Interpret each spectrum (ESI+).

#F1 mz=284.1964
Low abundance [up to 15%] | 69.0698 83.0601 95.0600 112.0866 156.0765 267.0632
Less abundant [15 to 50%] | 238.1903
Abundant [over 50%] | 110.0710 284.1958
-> Likely formula C14H25N3O3 ([M+H]+, ion C14H26N3O3+). Class: Carboxylic acids and derivatives. Retention 3.5 min.
Annotated peaks: 284.1958 C14H26N3O3+ (precursor); 238.1903 C13H24N3O+ loss of CH2O2; 156.0765 C6H10N3O2+ loss of C8H16O; 112.0866 C5H10N3+ loss of C9H16O3; 110.0710 C5H8N3+ loss of C9H18O3; 95.0600 C5H7N2+ loss of C9H19NO3; 83.0601 C4H7N2+; 69.0698 C5H9+

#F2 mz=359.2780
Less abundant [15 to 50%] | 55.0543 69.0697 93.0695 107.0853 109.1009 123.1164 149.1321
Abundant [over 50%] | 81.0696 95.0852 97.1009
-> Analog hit: FA 18:1;O2 | [M+H]+ | delta +44.0262 | +C2H4O. Likely C20H38O5, observed as [M+H]+. The scaffold is a hypothesis. Retention 5.3 min.
Annotated peaks: 149.1321 C11H17+; 123.1164 C9H15+; 109.1009 C8H13+; 107.0853 C8H11+; 97.1009 C7H13+; 95.0852 C7H11+; 93.0695 C7H9+; 81.0696 C6H9+; 69.0697 C5H9+; 55.0543 C4H7+

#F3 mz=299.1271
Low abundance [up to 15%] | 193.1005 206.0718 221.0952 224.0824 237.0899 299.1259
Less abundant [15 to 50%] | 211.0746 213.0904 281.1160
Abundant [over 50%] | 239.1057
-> Ion formula C18H19O4+; adduct and structure open. Retention 5.2 min.
Annotated peaks: 299.1259 C18H19O4+ (precursor); 281.1160 C18H17O3+ loss of H2O; 239.1057 C16H15O2+ loss of C2H4O2; 237.0899 C16H13O2+ loss of C2H6O2; 224.0824 C15H12O2+•; 221.0952 C16H13O+ loss of C2H6O3; 213.0904 C14H13O2+ loss of C4H6O2; 211.0746 C14H11O2+ loss of C4H8O2; 193.1005 C15H13+ loss of C3H6O4

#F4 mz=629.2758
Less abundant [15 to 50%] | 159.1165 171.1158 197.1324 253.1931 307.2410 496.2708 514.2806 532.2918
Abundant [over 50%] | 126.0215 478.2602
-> Likely formula C26H45NO11S2 ([M+NH4]+, ion C26H49N2O11S2+). Class: Steroids and steroid derivatives. Retention 4.7 min.
Annotated peaks: 532.2918 C26H46NO8S+ loss of H3NO3S; 496.2708 C22H42NO11+ loss of C4H7NS2; 478.2602 C22H40NO10+ loss of C4H9NOS2; 253.1931 C19H25+; 197.1324 C15H17+; 171.1158 C13H15+; 159.1165 C12H15+; 126.0215 C2H8NO3S+

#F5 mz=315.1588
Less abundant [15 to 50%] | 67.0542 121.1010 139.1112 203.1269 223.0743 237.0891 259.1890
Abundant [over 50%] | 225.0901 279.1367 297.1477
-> Level 4: C19H23O4+. Retention 4.3 min.
Annotated peaks: 297.1477 C19H21O3+ loss of H2O; 279.1367 C19H19O2+ loss of 2 H2O; 237.0891 C16H13O2+ loss of C3H10O2; 225.0901 C15H13O2+ loss of C4H10O2; 139.1112 C9H15O+ loss of C10H8O3; 121.1010 C9H13+ loss of C10H10O4; 67.0542 C5H7+

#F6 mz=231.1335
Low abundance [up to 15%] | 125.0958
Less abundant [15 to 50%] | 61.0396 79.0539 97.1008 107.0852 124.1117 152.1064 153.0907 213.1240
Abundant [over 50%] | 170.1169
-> Likely formula C10H18N2O4 ([M+H]+, ion C10H19N2O4+). Class: Fatty Acyls. Retention 4.4 min.
Chance of each structure for C10H18N2O4 [M+H]+: NC(=O)NC(=O)CCCCCCCC(=O)O (in silico), p=22%; none of these, p=78%
Annotated peaks: 213.1240 C10H17N2O3+ loss of H2O; 170.1169 C9H16NO2+ loss of CH3NO2; 153.0907 C9H13O2+ loss of CH6N2O2; 152.1064 C9H14NO+ loss of CH5NO3; 125.0958 C8H13O+ loss of C2H6N2O3; 124.1117 C8H14N+ loss of C2H5NO4; 107.0852 C8H11+ loss of C2H8N2O4; 97.1008 C7H13+ loss of C3H6N2O4; 79.0539 C6H7+ loss of C4H12N2O4

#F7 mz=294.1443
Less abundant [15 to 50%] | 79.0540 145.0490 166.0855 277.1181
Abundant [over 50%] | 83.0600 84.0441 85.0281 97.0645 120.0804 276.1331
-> Ion C14H20N3O4+; neutral C14H19N3O4, RDBE 7; structure open. Retention 3.1 min.
Annotated peaks: 277.1181 C14H17N2O4+ loss of NH3; 276.1331 C14H18N3O3+ loss of H2O; 166.0855 C9H12NO2+ loss of C5H8N2O2; 145.0490 C6H9O4+ loss of C8H11N3; 120.0804 C8H10N+ loss of C6H10N2O4; 97.0645 C6H9O+ loss of C8H11N3O3; 85.0281 C4H5O2+; 84.0441 C4H6NO+; 83.0600 C4H7N2+; 79.0540 C6H7+

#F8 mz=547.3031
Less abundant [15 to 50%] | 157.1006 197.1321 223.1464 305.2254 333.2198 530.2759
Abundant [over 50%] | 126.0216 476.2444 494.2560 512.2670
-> Likely formula C26H43NO8S ([M+NH4]+, ion C26H47N2O8S+). Class: Steroids and steroid derivatives. Retention 4.8 min.
Chance of each structure for C26H43NO8S [M+NH4]+: CC(C=CC(=O)NCCS(=O)(=O)O)C1CCC2C3C(O)C(O)C4CC(O)CCC4(C)C3CC(O)C12C, p=20%; CC(CC(O)C(=O)NCCS(=O)(=O)O)C1CCC2C3C(=O)CC4CC(O)CCC4(C)C3CC(O)C12C (in silico), p=5%; none of these, p=75%
Annotated peaks: 530.2759 C26H44NO8S+ loss of NH3; 512.2670 C26H42NO7S+ loss of H2O + NH3; 494.2560 C26H40NO6S+ loss of 2 H2O + NH3; 476.2444 C26H38NO5S+ loss of H9NO3; 197.1321 C15H17+; 157.1006 C12H13+; 126.0216 C2H8NO3S+

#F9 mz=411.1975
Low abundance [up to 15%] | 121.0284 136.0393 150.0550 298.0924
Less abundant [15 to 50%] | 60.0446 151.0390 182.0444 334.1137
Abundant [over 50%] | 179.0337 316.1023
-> Likely formula C16H27NO10 ([M+NH4]+, ion C16H31N2O10+). Class: Organooxygen compounds. Retention 1.5 min.
Annotated peaks: 334.1137 C13H20NO9+ loss of C3H11NO; 316.1023 C13H18NO8+ loss of C3H13NO2; 298.0924 C13H16NO7+ loss of C3H15NO3; 182.0444 C8H8NO4+; 179.0337 C9H7O4+; 151.0390 C8H7O3+; 150.0550 C8H8NO2+; 136.0393 C7H6NO2+; 121.0284 C7H5O2+; 60.0446 C2H6NO+

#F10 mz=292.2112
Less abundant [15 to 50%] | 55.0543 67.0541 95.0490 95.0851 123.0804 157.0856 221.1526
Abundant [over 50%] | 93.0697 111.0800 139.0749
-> Likely formula C14H26O5 ([M+NH4]+, ion C14H30NO5+). Retention 4.8 min.
Chance of each structure for C14H26O5 [M+NH4]+: CCCCCC(O)C1CC(O)C(CCCC(=O)O)O1, p=15%; none of these, p=85%
Annotated peaks: 221.1526 C14H21O2+ loss of H9NO3; 157.0856 C8H13O3+ loss of C6H17NO2; 139.0749 C8H11O2+ loss of C6H19NO3; 123.0804 C8H11O+ loss of C6H19NO4; 111.0800 C7H11O+ loss of C7H19NO4; 95.0851 C7H11+ loss of C7H19NO5; 95.0490 C6H7O+ loss of C8H23NO4; 93.0697 C7H9+ loss of C7H21NO5; 67.0541 C5H7+; 55.0543 C4H7+

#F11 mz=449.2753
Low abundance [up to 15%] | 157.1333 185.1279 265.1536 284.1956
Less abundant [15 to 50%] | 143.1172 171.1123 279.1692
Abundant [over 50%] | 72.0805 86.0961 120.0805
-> Likely formula C23H36N4O5 ([M+H]+, ion C23H37N4O5+). Retention 4.6 min.
Annotated peaks: 284.1956 C14H26N3O3+ loss of C9H11NO2; 279.1692 C15H23N2O3+ loss of C8H14N2O2; 265.1536 C14H21N2O3+ loss of C9H16N2O2; 185.1279 C9H17N2O2+; 171.1123 C8H15N2O2+; 157.1333 C8H17N2O+; 143.1172 C7H15N2O+; 120.0805 C8H10N+; 86.0961 C5H12N+; 72.0805 C4H10N+

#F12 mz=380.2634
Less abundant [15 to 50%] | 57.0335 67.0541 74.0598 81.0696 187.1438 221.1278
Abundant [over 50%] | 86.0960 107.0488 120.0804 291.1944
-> Ion formula C18H38NO7+; adduct and structure open. Retention 4.4 min.
Annotated peaks: 291.1944 C18H27O3+ loss of H11NO4; 107.0488 C7H7O+; 81.0696 C6H9+; 67.0541 C5H7+; 57.0335 C3H5O+

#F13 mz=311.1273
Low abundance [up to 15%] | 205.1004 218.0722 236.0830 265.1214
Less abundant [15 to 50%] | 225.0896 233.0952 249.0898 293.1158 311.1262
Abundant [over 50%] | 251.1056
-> Ion formula C19H19O4+; adduct and structure open. Retention 4.2 min.
Annotated peaks: 311.1262 C19H19O4+ (precursor); 293.1158 C19H17O3+ loss of H2O; 265.1214 C18H17O2+ loss of CH2O2; 251.1056 C17H15O2+ loss of C2H4O2; 249.0898 C17H13O2+ loss of C2H6O2; 233.0952 C17H13O+ loss of C2H6O3; 225.0896 C15H13O2+ loss of C4H6O2; 205.1004 C16H13+ loss of C3H6O4

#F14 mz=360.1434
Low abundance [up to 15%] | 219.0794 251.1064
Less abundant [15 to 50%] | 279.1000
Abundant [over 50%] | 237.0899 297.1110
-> Likely formula C19H18O6 ([M+NH4]+, ion C19H22NO6+). Retention 4.7 min.
Annotated peaks: 297.1110 C18H17O4+ loss of CH5NO2; 279.1000 C18H15O3+ loss of CH7NO3; 251.1064 C17H15O2+ loss of C2H7NO4; 237.0899 C16H13O2+ loss of C3H9NO4; 219.0794 C16H11O+ loss of C3H11NO5

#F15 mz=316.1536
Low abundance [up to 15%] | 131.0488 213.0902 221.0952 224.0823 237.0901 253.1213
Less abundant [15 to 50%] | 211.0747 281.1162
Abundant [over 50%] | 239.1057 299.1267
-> Likely formula C18H18O4 ([M+NH4]+, ion C18H22NO4+). Retention 5.7 min.
Chance of each structure for C18H18O4 [M+NH4]+: O=C1CCc2ccc(O)c(c2)-c2cc(ccc2O)CCCO1, p=35%; none of these, p=65%
Annotated peaks: 299.1267 C18H19O4+ loss of NH3; 281.1162 C18H17O3+ loss of H2O + NH3; 253.1213 C17H17O2+ loss of CH5NO2; 239.1057 C16H15O2+ loss of C2H7NO2; 237.0901 C16H13O2+ loss of C2H9NO2; 221.0952 C16H13O+ loss of C2H9NO3; 213.0902 C14H13O2+ loss of C4H9NO2; 211.0747 C14H11O2+ loss of C4H11NO2; 131.0488 C9H7O+ loss of C9H15NO3

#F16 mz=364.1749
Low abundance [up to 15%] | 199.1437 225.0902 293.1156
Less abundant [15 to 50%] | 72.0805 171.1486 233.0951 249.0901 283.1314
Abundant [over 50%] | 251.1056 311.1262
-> Ion formula C19H26NO6+; adduct and structure open. Retention 4.2 min.
Annotated peaks: 311.1262 C19H19O4+ loss of 2 H2O + NH3; 293.1156 C19H17O3+ loss of H9NO3; 283.1314 C18H19O3+ loss of CH7NO3; 251.1056 C17H15O2+ loss of C2H11NO4; 249.0901 C17H13O2+ loss of C2H13NO4; 233.0951 C17H13O+ loss of C2H13NO5

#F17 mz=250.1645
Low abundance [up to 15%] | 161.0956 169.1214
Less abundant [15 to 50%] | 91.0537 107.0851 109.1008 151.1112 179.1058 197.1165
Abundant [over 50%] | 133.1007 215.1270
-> Likely formula C11H20O5 ([M+NH4]+, ion C11H24NO5+). Retention 4.5 min.
Chance of each structure for C11H20O5 [M+NH4]+: 3-hydroxyundecanedioic acid, O=C(O)CCCCCCCC(O)CC(=O)O, p=15%; none of these, p=85%
Annotated peaks: 215.1270 C11H19O4+ loss of H2O + NH3; 197.1165 C11H17O3+ loss of 2 H2O + NH3; 179.1058 C11H15O2+ loss of H9NO3; 169.1214 C10H17O2+ loss of CH7NO3; 161.0956 C11H13O+ loss of H11NO4; 151.1112 C10H15O+ loss of CH9NO4; 133.1007 C10H13+ loss of CH11NO5; 109.1008 C8H13+ loss of C3H11NO5; 107.0851 C8H11+ loss of C3H13NO5; 91.0537 C7H7+ loss of C4H17NO5

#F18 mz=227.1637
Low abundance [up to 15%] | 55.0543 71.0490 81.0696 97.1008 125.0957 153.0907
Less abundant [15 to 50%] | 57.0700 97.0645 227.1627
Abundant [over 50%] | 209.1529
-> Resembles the [M+H-2H2O]+ spectrum of 12-Hydroxy lauric acid (O=C(O)CCCCCCCCCCCO, m/z 181.1587); the precursor differs by +CH2O2. That gives C13H23O3+. Treat the relationship as a lead only. Retention 5.6 min.
Annotated peaks: 227.1627 C13H23O3+ (precursor); 209.1529 C13H21O2+ loss of H2O; 153.0907 C9H13O2+ loss of C4H10O; 125.0957 C8H13O+ loss of C5H10O2; 97.1008 C7H13+ loss of C6H10O3; 97.0645 C6H9O+ loss of C7H14O2; 81.0696 C6H9+ loss of C7H14O3; 71.0490 C4H7O+ loss of C9H16O2; 57.0700 C4H9+ loss of C9H14O3; 55.0543 C4H7+ loss of C9H16O3

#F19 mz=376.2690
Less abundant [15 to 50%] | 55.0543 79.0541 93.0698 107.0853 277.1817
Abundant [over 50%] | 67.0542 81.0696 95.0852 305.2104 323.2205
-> Likely formula C19H34O6 ([M+NH4]+, ion C19H38NO6+). Retention 5.6 min.
Annotated peaks: 323.2205 C19H31O4+ loss of 2 H2O + NH3; 305.2104 C19H29O3+ loss of H9NO3; 107.0853 C8H11+; 95.0852 C7H11+; 93.0698 C7H9+; 81.0696 C6H9+; 79.0541 C6H7+; 67.0542 C5H7+; 55.0543 C4H7+

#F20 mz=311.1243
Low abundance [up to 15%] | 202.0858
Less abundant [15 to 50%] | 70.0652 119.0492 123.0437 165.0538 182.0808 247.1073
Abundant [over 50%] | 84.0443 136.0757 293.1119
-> C14H18N2O6, [M+H]+: alpha-Glutamyl-Tyrosine or an isomer (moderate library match). NC(CCC(=O)O)C(=O)NC(Cc1ccc(O)cc1)C(=O)O. Retention 1.5 min.
Annotated peaks: 293.1119 C14H17N2O5+ loss of H2O; 247.1073 C13H15N2O3+ loss of CH2O2 + H2O; 202.0858 C12H12NO2+ loss of C2H7NO4; 182.0808 C9H12NO3+ loss of C5H7NO3; 165.0538 C9H9O3+ loss of C5H10N2O3; 136.0757 C8H10NO+ loss of C6H9NO5; 84.0443 C4H6NO+

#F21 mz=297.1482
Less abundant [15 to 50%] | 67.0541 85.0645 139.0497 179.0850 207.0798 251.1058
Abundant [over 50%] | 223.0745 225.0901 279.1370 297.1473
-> Ion formula C19H21O3+; adduct and structure open. Retention 4.2 min.
Annotated peaks: 297.1473 C19H21O3+ (precursor); 279.1370 C19H19O2+ loss of H2O; 251.1058 C17H15O2+ loss of C2H6O; 225.0901 C15H13O2+ loss of C4H8O; 223.0745 C15H11O2+ loss of C4H10O; 207.0798 C15H11O+ loss of C4H10O2; 179.0850 C14H11+ loss of C5H10O3; 85.0645 C5H9O+; 67.0541 C5H7+

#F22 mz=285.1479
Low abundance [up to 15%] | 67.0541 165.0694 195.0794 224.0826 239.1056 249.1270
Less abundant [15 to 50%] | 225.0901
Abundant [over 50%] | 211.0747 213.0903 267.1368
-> Ion formula C18H21O3+; adduct and structure open. Retention 5.1 min.
Annotated peaks: 267.1368 C18H19O2+ loss of H2O; 249.1270 C18H17O+ loss of 2 H2O; 239.1056 C16H15O2+ loss of C2H6O; 225.0901 C15H13O2+ loss of C3H8O; 213.0903 C14H13O2+ loss of C4H8O; 211.0747 C14H11O2+ loss of C4H10O; 195.0794 C14H11O+ loss of C4H10O2; 165.0694 C13H9+ loss of C5H12O3; 67.0541 C5H7+

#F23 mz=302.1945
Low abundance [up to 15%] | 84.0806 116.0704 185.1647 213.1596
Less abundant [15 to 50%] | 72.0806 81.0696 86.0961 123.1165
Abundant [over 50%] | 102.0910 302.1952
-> Ion formula C15H28NO5+; adduct and structure open. Retention 3.1 min.
Chance of each structure for C15H27NO5 [M+H]+: CC1(C)CC(OC(=O)CCC(=O)O)CC(C)(C)N1CCO, p=15%; none of these, p=85%
Annotated peaks: 302.1952 C15H28NO5+ (precursor); 123.1165 C9H15+ loss of C6H13NO5; 116.0704 C5H10NO2+ loss of C10H18O3; 102.0910 C5H12NO+; 86.0961 C5H12N+; 84.0806 C5H10N+; 81.0696 C6H9+; 72.0806 C4H10N+

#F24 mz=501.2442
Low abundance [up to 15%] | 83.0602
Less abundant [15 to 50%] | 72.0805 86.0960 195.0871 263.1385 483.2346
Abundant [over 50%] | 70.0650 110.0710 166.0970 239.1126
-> Likely formula C24H32N6O6 ([M+H]+, ion C24H33N6O6+). Class: Polypeptides. Retention 3.5 min.
Chance of each structure for C24H32N6O6 [M+H]+: CC(O)C(NC(=O)C(N)Cc1cnc[nH]1)C(=O)N1CCCC1C(=O)NC(Cc1ccccc1)C(=O)O (in silico), p=21%; none of these, p=79%
Annotated peaks: 483.2346 C24H31N6O5+ loss of H2O; 263.1385 C14H19N2O3+; 239.1126 C10H15N4O3+; 195.0871 C8H11N4O2+; 166.0970 C8H12N3O+; 110.0710 C5H8N3+; 86.0960 C5H12N+; 83.0602 C4H7N2+; 72.0805 C4H10N+; 70.0650 C4H8N+

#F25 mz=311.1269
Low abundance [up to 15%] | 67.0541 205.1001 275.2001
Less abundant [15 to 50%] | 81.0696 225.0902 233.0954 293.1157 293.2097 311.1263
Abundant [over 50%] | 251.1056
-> Ion formula C19H19O4+; adduct and structure open. Retention 4.7 min.
Annotated peaks: 311.1263 C19H19O4+ (precursor); 293.1157 C19H17O3+ loss of H2O; 251.1056 C17H15O2+ loss of C2H4O2; 233.0954 C17H13O+ loss of C2H6O3; 225.0902 C15H13O2+ loss of C4H6O2; 205.1001 C16H13+ loss of C3H6O4; 81.0696 C6H9+; 67.0541 C5H7+

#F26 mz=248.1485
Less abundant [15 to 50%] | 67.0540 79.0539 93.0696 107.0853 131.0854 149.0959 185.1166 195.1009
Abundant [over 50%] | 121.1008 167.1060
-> Likely formula C11H18O5 ([M+NH4]+, ion C11H22NO5+). Retention 4.8 min.
Annotated peaks: 195.1009 C11H15O3+ loss of 2 H2O + NH3; 185.1166 C10H17O3+ loss of CH5NO2; 167.1060 C10H15O2+ loss of CH7NO3; 149.0959 C10H13O+ loss of CH9NO4; 131.0854 C10H11+ loss of CH11NO5; 121.1008 C9H13+ loss of C2H9NO5; 107.0853 C8H11+ loss of C3H11NO5; 93.0696 C7H9+ loss of C4H13NO5; 79.0539 C6H7+ loss of C5H15NO5; 67.0540 C5H7+ loss of C6H15NO5

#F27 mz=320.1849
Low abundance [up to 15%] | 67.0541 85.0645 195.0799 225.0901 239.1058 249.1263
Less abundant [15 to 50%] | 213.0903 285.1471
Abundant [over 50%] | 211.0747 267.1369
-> Likely formula C18H22O4 ([M+NH4]+, ion C18H26NO4+). Retention 5.1 min.
Annotated peaks: 285.1471 C18H21O3+ loss of H2O + NH3; 267.1369 C18H19O2+ loss of 2 H2O + NH3; 249.1263 C18H17O+ loss of H9NO3; 239.1058 C16H15O2+ loss of C2H11NO2; 225.0901 C15H13O2+ loss of C3H13NO2; 85.0645 C5H9O+; 67.0541 C5H7+

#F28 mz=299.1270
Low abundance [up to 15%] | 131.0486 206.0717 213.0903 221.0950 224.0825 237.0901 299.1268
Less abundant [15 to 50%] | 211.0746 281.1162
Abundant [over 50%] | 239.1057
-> Ion formula C18H19O4+; adduct and structure open. Retention 5.7 min.
Annotated peaks: 299.1268 C18H19O4+ (precursor); 281.1162 C18H17O3+ loss of H2O; 239.1057 C16H15O2+ loss of C2H4O2; 237.0901 C16H13O2+ loss of C2H6O2; 224.0825 C15H12O2+•; 221.0950 C16H13O+ loss of C2H6O3; 213.0903 C14H13O2+ loss of C4H6O2; 211.0746 C14H11O2+ loss of C4H8O2; 131.0486 C9H7O+ loss of C9H12O3

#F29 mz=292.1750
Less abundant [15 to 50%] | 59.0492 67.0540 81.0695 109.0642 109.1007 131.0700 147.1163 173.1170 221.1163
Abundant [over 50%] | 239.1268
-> Likely formula C13H22O6 ([M+NH4]+, ion C13H26NO6+). Retention 4.3 min.
Annotated peaks: 239.1268 C13H19O4+ loss of 2 H2O + NH3; 221.1163 C13H17O3+ loss of H9NO3; 173.1170 C9H17O3+ loss of C4H9NO3; 147.1163 C11H15+ loss of C2H11NO6; 131.0700 C6H11O3+ loss of C7H15NO3; 109.1007 C8H13+ loss of C5H13NO6; 109.0642 C7H9O+ loss of C6H17NO5; 81.0695 C6H9+; 67.0540 C5H7+; 59.0492 C3H7O+

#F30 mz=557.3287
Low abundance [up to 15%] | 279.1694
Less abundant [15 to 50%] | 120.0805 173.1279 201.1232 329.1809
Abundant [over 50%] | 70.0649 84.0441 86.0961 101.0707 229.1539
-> Likely formula C25H44N6O8 ([M+H]+, ion C25H45N6O8+). Retention 4.1 min.
Annotated peaks: 329.1809 C14H25N4O5+; 279.1694 C15H23N2O3+; 229.1539 C11H21N2O3+; 201.1232 C9H17N2O3+; 173.1279 C8H17N2O2+; 120.0805 C8H10N+; 101.0707 C4H9N2O+; 86.0961 C5H12N+; 84.0441 C4H6NO+; 70.0649 C4H8N+

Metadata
Sample origin: Mus musculus
Acquired on: Q Exactive
Project: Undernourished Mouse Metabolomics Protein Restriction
